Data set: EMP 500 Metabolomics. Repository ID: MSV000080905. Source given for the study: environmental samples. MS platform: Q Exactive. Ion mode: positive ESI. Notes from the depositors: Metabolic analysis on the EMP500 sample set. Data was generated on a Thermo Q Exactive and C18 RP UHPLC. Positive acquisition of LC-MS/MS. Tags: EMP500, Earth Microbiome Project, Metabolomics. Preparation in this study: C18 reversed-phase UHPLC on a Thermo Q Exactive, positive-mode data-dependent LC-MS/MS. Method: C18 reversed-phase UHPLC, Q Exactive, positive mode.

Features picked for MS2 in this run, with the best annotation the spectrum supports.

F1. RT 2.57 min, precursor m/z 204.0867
strong (>30%): 204.0866 [C8H14NO5+ (precursor)] 126.0549 [C6H8NO2+] 114.0549 [C5H8NO2+] 97.0284 [C5H5O2+] 96.0444 [C5H6NO+] 60.0448 [C2H6NO+]
medium (5-30%): 186.0762 [C8H12NO4+] 168.0654 [C8H10NO3+] 156.0653 [C7H10NO3+] 145.0497 [C6H9O4+] 144.0656 [C6H10NO3+] 138.0549 [C7H8NO2+] 110.0601 [C6H8NO+] 95.0856 85.0285 [C4H5O2+] 84.0445 [C4H6NO+] 73.0287 [C3H5O2+] 68.0498 [C4H6N+]
weak (<5%): 127.0388 [C6H7O3+] 109.0286 [C6H5O2+] 99.0440 [C5H7O2+] 98.0599 [C5H8NO+]
Assignment: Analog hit: Glucosamine | NC1C(O)OC(CO)C(O)C1O | [M+H-H2O]+ | delta +42.0106 | +C2H2O. 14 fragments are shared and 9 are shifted. Ion formula C8H14NO5+. The formula is firmer than the structure.

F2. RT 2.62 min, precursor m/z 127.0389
strong (>30%): 109.0284 [C6H5O2+] 81.0336 [C5H5O+]
medium (5-30%): 127.0390 [C6H7O3+ (precursor)] 84.9598 83.0492 [C5H7O+]
weak (<5%): 110.0318 102.9702 99.0441 82.0369 81.0699 71.0494 69.0338 [C4H5O+] 55.0183 53.0391
Assignment: Composition C6H7O3+; not identified further. (p = 1.00)

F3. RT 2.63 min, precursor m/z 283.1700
strong (>30%): 107.0491 [C7H7O+]
medium (5-30%): 189.1273 [C13H17O+] 147.0804 [C10H11O+] 133.0858 133.0647 [C9H9O+] 89.0597
weak (<5%): 283.1712 [C19H23O2+ (precursor)] 239.1488 176.0831 121.0647 108.0524 73.0286
Assignment: Composition C19H23O2+; not identified further. (p = 0.99)

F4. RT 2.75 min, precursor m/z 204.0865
strong (>30%): 204.0866 [C8H14NO5+ (precursor)] 126.0549 [C6H8NO2+] 114.0549 [C5H8NO2+] 97.0284 [C5H5O2+] 96.0443 [C5H6NO+] 60.0448 [C2H6NO+]
medium (5-30%): 193.0987 186.0764 [C8H12NO4+] 184.0927 168.0653 [C8H10NO3+] 156.0655 [C7H10NO3+] 145.0496 [C6H9O4+] 144.0657 [C6H10NO3+] 144.0449 138.0549 [C7H8NO2+] 127.0393 [C6H7O3+] 110.0599 [C6H8NO+] 99.0440 [C5H7O2+] 85.0284 [C4H5O2+] 84.0444 [C4H6NO+] 68.0498 [C4H6N+]
weak (<5%): 73.0285 [C3H5O2+]
Assignment: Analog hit: Glucosamine | NC1C(O)OC(CO)C(O)C1O | [M+H-H2O]+ | delta +42.0106 | +C2H2O. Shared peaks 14, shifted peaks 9. That gives C8H14NO5+. The scaffold is a hypothesis.

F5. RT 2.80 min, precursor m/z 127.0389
strong (>30%): 109.0284 [C6H5O2+] 81.0336 [C5H5O+]
medium (5-30%): 127.0389 [C6H7O3+ (precursor)] 84.9597 69.0337 [C4H5O+]
weak (<5%): 110.0316 109.1011 102.9701 99.0440 83.0492 82.0369 71.0494 53.0390
Assignment: Composition C6H7O3+; not identified further. (p = 1.00)

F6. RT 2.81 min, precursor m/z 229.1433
strong (>30%): 127.1117 [C8H15O+] 109.1012 [C8H13+]
medium (5-30%): 197.1176 [C11H17O3+] 179.1067 [C11H15O2+] 173.1174 [C9H17O3+] 161.0964 [C11H13O+] 155.1064 [C9H15O2+] 151.1119 [C10H15O+] 137.0960 [C9H13O+] 133.1013 [C10H13+] 123.1169 [C9H15+] 119.0856 [C9H11+] 95.0855 [C7H11+] 95.0489 [C6H7O+] 67.0546 [C5H7+]
weak (<5%): 211.1323 110.1043 107.0855 104.0706 93.0699 [C7H9+] 81.0701 [C6H9+] 69.0702
Assignment: C12H21O4+; most likely C12H20O4 as [M+H]+. No structure assigned. Likely class: Keto acids and derivatives. (p = 0.99)

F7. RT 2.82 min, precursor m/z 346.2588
strong (>30%): 311.2208 [C18H31O4+] 293.2104 [C18H29O3+] 275.1999 [C18H27O2+] 211.1691 [C13H23O2+] 193.1586 155.1066 [C9H15O2+] 127.1116 [C8H15O+] 107.0855 [C8H11+]
medium (5-30%): 189.1274 [C13H17O+] 175.1481 [C13H19+] 169.1222 [C10H17O2+] 165.1274 [C11H17O+] 151.1117 [C10H15O+] 133.1010 [C10H13+] 127.0752 [C7H11O2+] 125.0960 [C8H13O+] 123.0803 [C8H11O+] 109.1011 [C8H13+] 105.0699 [C8H9+] 93.0698 [C7H9+] 85.0648 [C5H9O+] 71.0494 [C4H7O+]
Assignment: C18H36NO5+; most likely C18H32O5 as [M+NH4]+. No structure assigned. (p = 0.92)

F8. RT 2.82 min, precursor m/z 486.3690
strong (>30%): 486.3686 [C29H48N3O3+ (precursor)] 468.3586 [C29H46N3O2+] 112.0869 [C5H10N3+] 95.0603 [C5H7N2+] 89.0598 73.0286 [C3H5O2+]
medium (5-30%): 469.3615 450.3477 [C29H44N3O+] 183.1022 [C10H15O3+] 165.0907 [C10H13O2+] 149.0961 [C10H13O+] 133.0861 126.0915 [C7H12NO+] 125.0958 [C8H13O+] 121.1010 [C9H13+] 111.0806 [C7H11O+] 109.0648 [C7H9O+] 107.0853 [C8H11+] 99.0438 [C5H7O2+] 95.0854 [C7H11+] 87.0441 [C4H7O2+] 81.0700 [C6H9+]
Assignment: C29H48N3O3+; most likely C29H47N3O3 as [M+H]+. No structure assigned. Likely class: Steroids and steroid derivatives. (p = 0.92).
Possible structures for C29H47N3O3 [M+H]+ (probability): 22% CC(CCC(=O)O)C1CCC2C3C(O)CC4CC(NCCc5c[nH]cn5)CCC4(C)C3CCC12C; 10% CC(CCC(=O)NCCc1cnc[nH]1)C1CCC2C3CC(O)C4CC(O)CCC4(C)C3CCC12C (in silico); 4% CC(CCC(=O)NCCc1cnc[nH]1)C1CCC2C3C(O)CC4CC(O)CCC4(C)C3CCC12C (in silico); 64% not listed

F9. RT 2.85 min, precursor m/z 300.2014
strong (>30%): 283.1746 [C12H27O7+] 133.0859 [C6H13O3+] 89.0597 [C4H9O2+]
medium (5-30%): 177.1122 111.0803 [C7H11O+] 99.0440 [C5H7O2+] 87.0440 [C4H7O2+]
weak (<5%): 284.1786 241.0868 239.1504 223.1342 195.1230 149.0607 125.0964 109.1015 107.0858 107.0493 95.0859 95.0497 93.0702 91.0545 81.0703
Assignment: Best structure, with high confidence: Hexaethylene glycol, OCCOCCOCCOCCOCCOCCO (C12H26O7, [M+NH4]+). Likely class: Organooxygen compounds. (p = 0.91).
Possible structures for C12H26O7 [M+NH4]+ (probability): 91% Hexaethylene glycol, OCCOCCOCCOCCOCCOCCO; 9% not listed

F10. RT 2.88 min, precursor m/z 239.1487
strong (>30%): 133.0859 [C6H13O3+] 89.0597 [C4H9O2+]
medium (5-30%): 239.1466 [C10H23O6+ (precursor)] 195.1225 [C8H19O5+] 73.0287 [C3H5O2+]
weak (<5%): 223.1183 177.1120 163.0754 153.0911 151.0966 142.0869 141.0544 123.0802 107.0703 105.0334 90.0630 87.0440 81.0700 59.0496
Assignment: Composition C10H23O6+; not identified further. Likely class: Organooxygen compounds. (p = 1.00)

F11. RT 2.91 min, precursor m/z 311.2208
strong (>30%): 149.0598 [C9H9O2+] 133.0858 89.0597 73.0287 [C3H5O2+]
medium (5-30%): 293.2108 [C18H29O3+] 275.1998 [C18H27O2+] 155.1066 [C9H15O2+] 145.0499 [C6H9O4+] 127.1119 [C8H15O+] 125.0961 [C8H13O+] 123.0804 [C8H11O+] 111.0807 [C7H11O+] 109.1012 [C8H13+] 107.0856 [C8H11+] 105.0700 [C8H9+] 105.0334 [C7H5O+] 99.0804 [C6H11O+] 99.0440 [C5H7O2+] 95.0855 [C7H11+] 93.0698 [C7H9+] 81.0700 [C6H9+] 71.0494 [C4H7O+]
Assignment: Composition C18H31O4+; not identified further. (p = 1.00)

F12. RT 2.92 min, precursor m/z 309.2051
strong (>30%): 309.2035 [C18H29O4+ (precursor)] 291.1955 [C18H27O3+] 273.1849 205.1226 [C13H17O2+] 163.1117 [C11H15O+] 153.0908 [C9H13O2+] 149.0963 [C10H13O+] 145.1014 [C11H13+] 127.1118 125.0961 [C8H13O+] 123.0803 [C8H11O+] 119.0854 [C9H11+] 109.0649 [C7H9O+] 107.0855 [C8H11+] 99.0441 [C5H7O2+] 95.0854 [C7H11+] 95.0489 [C6H7O+] 93.0699 [C7H9+] 83.0493 [C5H7O+] 81.0701 [C6H9+] 71.0495 [C4H7O+]
medium (5-30%): 121.1010 [C9H13+]
Assignment: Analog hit: FA 18:3;O2 | [M+H-H2O]+ | delta +15.9949 | +O. 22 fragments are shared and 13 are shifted. That gives C18H29O4+. The formula is firmer than the structure.

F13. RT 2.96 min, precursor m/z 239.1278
strong (>30%): 163.0753 [C10H11O2+] 105.0335 [C7H5O+]
medium (5-30%): 89.0597 [C4H9O2+]
weak (<5%): 164.0787 133.0859 [C6H13O3+] 106.0368 95.0490 91.0542 73.0286 59.0495
Assignment: C13H19O4+; most likely C13H18O4 as [M+H]+. No structure assigned. (p = 0.98).
Possible structures for C13H18O4 [M+H]+ (probability): 14% 2-[2-(2-methoxyethoxy)ethoxy]-1-phenylethanone, COCCOCCOCC(=O)c1ccccc1; 9% 1-(2-hydroxypropoxy)propan-2-yl benzoate, CC(O)COCC(C)OC(=O)c1ccccc1; 77% not listed

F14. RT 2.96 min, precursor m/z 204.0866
strong (>30%): 204.0867 [C8H14NO5+ (precursor)] 126.0549 [C6H8NO2+] 114.0550 [C5H8NO2+] 97.0284 [C5H5O2+] 96.0443 [C5H6NO+] 60.0448 [C2H6NO+]
medium (5-30%): 186.0763 [C8H12NO4+] 168.0654 [C8H10NO3+] 156.0657 [C7H10NO3+] 144.0654 [C6H10NO3+] 138.0548 [C7H8NO2+] 127.0393 [C6H7O3+] 125.0961 110.0599 [C6H8NO+] 107.0855 97.1012 [C7H13+] 85.0285 [C4H5O2+] 84.0444 [C4H6NO+] 83.0857 [C6H11+] 73.0287 [C3H5O2+] 68.0498 [C4H6N+] 55.0547 [C4H7+]
Assignment: Composition C8H14NO5+; not identified further. Likely class: Organooxygen compounds. (p = 1.00)

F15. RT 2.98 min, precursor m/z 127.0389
strong (>30%): 109.0284 [C6H5O2+] 81.0336 [C5H5O+]
medium (5-30%): 127.0390 [C6H7O3+ (precursor)] 84.9598 69.0338 [C4H5O+]
weak (<5%): 110.0317 102.9702 99.0441 82.0368 71.0494 56.9652 55.0183 53.0390
Assignment: Composition C6H7O3+; not identified further. (p = 1.00)

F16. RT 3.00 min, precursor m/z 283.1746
strong (>30%): 133.0859 [C6H13O3+] 89.0597 [C4H9O2+]
medium (5-30%): 283.1758 [C12H27O7+ (precursor)] 239.1487 [C10H23O6+] 177.1121 [C8H17O4+] 87.0440 [C4H7O2+] 73.0286
weak (<5%): 195.1221 [C8H19O5+] 131.0701 127.1119 109.1012 107.0854 107.0701 99.0439 95.0854 95.0491 93.0699 90.0632 81.0700 73.0649 71.0859 71.0494
Assignment: Level 2: Hexaethylene glycol | C12H26O7 | [M+H]+ | OCCOCCOCCOCCOCCOCCO. (Organooxygen compounds)

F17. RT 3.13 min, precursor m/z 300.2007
strong (>30%): 283.1744 [C12H27O7+] 133.0859 [C6H13O3+] 89.0597 [C4H9O2+]
medium (5-30%): 177.1124 99.0441 [C5H7O2+] 87.0441 [C4H7O2+]
weak (<5%): 284.1774 241.0874 239.1480 195.1226 125.0963 121.1008 109.1015 109.0651 107.0852 107.0701 95.0854 93.0698 90.0634 81.0700 71.0494 69.0703
Assignment: Best structure, with high confidence: Hexaethylene glycol, OCCOCCOCCOCCOCCOCCO (C12H26O7, [M+NH4]+). Likely class: Organooxygen compounds. (p = 0.93).
Possible structures for C12H26O7 [M+NH4]+ (probability): 93% Hexaethylene glycol, OCCOCCOCCOCCOCCOCCO; 7% not listed

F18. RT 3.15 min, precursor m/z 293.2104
strong (>30%): 293.2102 [C18H29O3+ (precursor)] 275.2000 [C18H27O2+] 183.1021 [C10H15O3+] 155.1067 [C9H15O2+] 151.1119 [C10H15O+] 149.0959 [C10H13O+] 147.1168 [C11H15+] 137.0959 [C9H13O+] 133.1007 [C10H13+] 127.1117 [C8H15O+] 123.0804 [C8H11O+] 121.1012 [C9H13+] 119.0856 [C9H11+] 109.1011 [C8H13+] 107.0856 [C8H11+] 105.0700 [C8H9+] 99.0441 [C5H7O2+] 95.0856 [C7H11+] 95.0495 [C6H7O+] 93.0700 [C7H9+] 81.0701 [C6H9+] 67.0546 [C5H7+]
Assignment: Composition C18H29O3+; not identified further. Likely class: Fatty Acyls. (p = 1.00)

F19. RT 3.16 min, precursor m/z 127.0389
strong (>30%): 109.0284 [C6H5O2+] 81.0336 [C5H5O+]
medium (5-30%): 127.0390 [C6H7O3+ (precursor)] 84.9597 69.0338 [C4H5O+]
weak (<5%): 120.9808 110.0317 102.9702 99.0441 82.0367 71.0494 56.9652 55.0183 53.0391
Assignment: Composition C6H7O3+; not identified further. (p = 1.00)

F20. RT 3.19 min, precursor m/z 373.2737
strong (>30%): 355.2636 [C24H35O2+] 159.1169 [C12H15+] 133.0860 89.0597 73.0287 [C3H5O2+]
medium (5-30%): 373.2778 [C24H37O3+ (precursor)] 337.2515 [C24H33O+] 213.1641 [C16H21+] 173.1327 [C13H17+] 161.1324 [C12H17+] 147.1168 [C11H15+] 145.1012 [C11H13+] 135.1167 [C10H15+] 133.1010 [C10H13+] 121.1012 [C9H13+] 109.1011 [C8H13+] 107.0856 [C8H11+] 105.0699 [C8H9+] 99.0440 [C5H7O2+] 95.0855 [C7H11+] 93.0699 [C7H9+] 81.0700 [C6H9+]
Assignment: Composition C24H37O3+; not identified further. Likely class: Steroids and steroid derivatives. (p = 0.99)

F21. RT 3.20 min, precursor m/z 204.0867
strong (>30%): 204.0866 [C8H14NO5+ (precursor)] 126.0550 [C6H8NO2+] 114.0550 [C5H8NO2+] 97.0284 [C5H5O2+] 96.0444 [C5H6NO+] 60.0448 [C2H6NO+]
medium (5-30%): 186.0762 [C8H12NO4+] 168.0656 [C8H10NO3+] 156.0651 [C7H10NO3+] 145.0493 [C6H9O4+] 144.0654 [C6H10NO3+] 138.0550 [C7H8NO2+] 127.0388 [C6H7O3+] 113.9637 110.0600 [C6H8NO+] 109.0284 [C6H5O2+] 99.0440 [C5H7O2+] 85.0285 [C4H5O2+] 84.0445 [C4H6NO+] 73.0286 [C3H5O2+] 68.0498 [C4H6N+] 61.0287 [C2H5O2+]
Assignment: Composition C8H14NO5+; not identified further. Likely class: Organooxygen compounds. (p = 1.00)

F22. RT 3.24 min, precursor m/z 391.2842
strong (>30%): 373.2739 [C24H37O3+] 355.2633 [C24H35O2+] 159.1169 [C12H15+]
medium (5-30%): 391.2859 [C24H39O4+ (precursor)] 356.2666 337.2521 [C24H33O+] 319.2419 [C24H31+] 213.1637 [C16H21+] 199.1481 [C15H19+] 173.1325 [C13H17+] 161.1324 [C12H17+] 149.0233 [C8H5O3+] 147.1168 [C11H15+] 145.1012 [C11H13+] 135.1168 [C10H15+] 133.1011 [C10H13+] 131.0855 [C10H11+] 121.1011 [C9H13+] 107.0855 [C8H11+] 105.0699 [C8H9+] 95.0855 [C7H11+] 81.0700 [C6H9+]
Assignment: C24H39O4+; most likely C24H38O4 as [M+H]+. No structure assigned. Likely class: Steroids and steroid derivatives. (p = 0.81).
Possible structures for C24H38O4 [M+H]+ (probability): 9% CC(CCC(=O)O)C1CCC2C3CC(=O)C4CC(O)CCC4(C)C3CCC12C; 5% 3beta,7beta-Dihydroxychol-5-en-24-oic Acid, CC(CCC(=O)O)C1CCC2C3C(O)C=C4CC(O)CCC4(C)C3CCC12C; 86% not listed

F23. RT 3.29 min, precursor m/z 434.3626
strong (>30%): 434.3627 [C27H48NO3+ (precursor)] 399.3257 [C27H43O2+] 161.1324 [C12H17+]
medium (5-30%): 289.2156 [C19H29O2+] 243.2104 [C18H27+] 215.1796 [C16H23+] 203.1793 [C15H23+] 189.1637 [C14H21+] 175.1481 [C13H19+] 163.1480 [C12H19+] 149.1325 [C11H17+] 147.1167 [C11H15+] 135.1167 [C10H15+] 133.1012 [C10H13+] 121.1011 [C9H13+] 119.0855 [C9H11+] 109.1012 [C8H13+] 107.0854 [C8H11+] 97.1011 [C7H13+] 95.0855 [C7H11+] 93.0699 [C7H9+] 81.0700 [C6H9+]
Assignment: Composition C27H48NO3+; not identified further. Likely class: Steroids and steroid derivatives. (p = 1.00)

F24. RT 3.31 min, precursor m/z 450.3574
strong (>30%): 450.3584 [C27H48NO4+ (precursor)] 397.3101 [C27H41O2+]
medium (5-30%): 432.3471 [C27H46NO3+] 415.3200 [C27H43O3+] 414.3368 [C27H44NO2+] 398.3138 255.2104 227.1795 [C17H23+] 213.1638 [C16H21+] 199.1480 [C15H19+] 173.1327 [C13H17+] 161.1326 [C12H17+] 159.1169 [C12H15+] 147.1167 [C11H15+] 145.0991 133.0992 121.0993 119.0837 109.0993 107.0837 95.0838 81.0685
Assignment: Composition C27H48NO4+; not identified further. Likely class: Steroids and steroid derivatives. (p = 1.00)

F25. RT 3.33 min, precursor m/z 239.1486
strong (>30%): 133.0859 [C6H13O3+] 89.0597 [C4H9O2+]
medium (5-30%): 239.1491 [C10H23O6+ (precursor)] 195.1228 [C8H19O5+] 163.0754 105.0335 [C7H5O+] 73.0287 [C3H5O2+] 59.0496 [C3H7O+]
weak (<5%): 223.1181 178.1225 177.1122 [C8H17O4+] 175.0967 151.0964 134.0894 107.0703 95.0855 90.0631 87.0442 [C4H7O2+] 81.0701 69.0703
Assignment: Composition C10H23O6+; not identified further. Likely class: Organooxygen compounds. Possibly formed in the source. (p = 1.00)
